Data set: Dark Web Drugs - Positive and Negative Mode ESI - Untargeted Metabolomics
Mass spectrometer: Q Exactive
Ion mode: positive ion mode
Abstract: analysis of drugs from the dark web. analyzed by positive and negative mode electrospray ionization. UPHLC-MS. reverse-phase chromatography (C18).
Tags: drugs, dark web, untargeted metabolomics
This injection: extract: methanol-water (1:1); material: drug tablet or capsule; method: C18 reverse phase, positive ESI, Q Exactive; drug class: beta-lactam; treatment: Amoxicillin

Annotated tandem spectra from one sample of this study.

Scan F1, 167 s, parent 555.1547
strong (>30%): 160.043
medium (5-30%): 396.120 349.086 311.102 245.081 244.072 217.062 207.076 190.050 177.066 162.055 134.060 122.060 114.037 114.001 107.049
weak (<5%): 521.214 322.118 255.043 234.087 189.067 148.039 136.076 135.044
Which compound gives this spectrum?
Peaks explained: 162.055 C9H8NO2+, 160.043 C6H10NO2S+, 122.060 C7H8NO+. C26H27N4O8S+; most likely C26H26N4O8S as [M+H]+. No structure assigned. Class: Peptidomimetics.

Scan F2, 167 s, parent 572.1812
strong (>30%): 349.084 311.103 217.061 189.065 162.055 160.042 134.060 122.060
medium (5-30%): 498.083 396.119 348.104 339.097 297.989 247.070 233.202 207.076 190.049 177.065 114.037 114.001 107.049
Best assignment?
The ion is C26H30N5O8S+. Another ion of the same compound would help confirm this.

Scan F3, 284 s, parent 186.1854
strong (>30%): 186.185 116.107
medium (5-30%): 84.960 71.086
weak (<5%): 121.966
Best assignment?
C11H24NO+; most likely C11H23NO as [M+H]+. No structure assigned.
Ranked candidates for C11H23NO [M+H]+: CCC(C)CNC(=O)C(C)C(C)C (in silico): 12%; N-[(2S)-2-methylbutyl]hexanamide, CCCCCC(=O)NCC(C)CC: 8%; 3-methyl-N-(2-methylbutyl)pentanamide, CCC(C)CNC(=O)CC(C)CC: 8%; N-pentylhexanamide, CCCCCNC(=O)CCCCC: 7%; something else: 65%

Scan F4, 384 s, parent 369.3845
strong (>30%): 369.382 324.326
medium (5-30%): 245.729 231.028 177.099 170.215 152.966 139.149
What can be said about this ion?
C23H49N2O+; most likely C23H48N2O as [M+H]+. No structure assigned.
Ranked candidates for C23H48N2O [M+H]+: Stearamidopropyl dimethylamine, CCCCCCCCCCCCCCCCCC(=O)NCCCN(C)C: 46%; N-[3-(dimethylamino)propyl]-16-methylheptadecanamide, CC(C)CCCCCCCCCCCCCCC(=O)NCCCN(C)C: 26%; N-[1-(dimethylamino)propan-2-yl]octadecanamide, CCCCCCCCCCCCCCCCCC(=O)NC(C)CN(C)C: 8%; something else: 20%
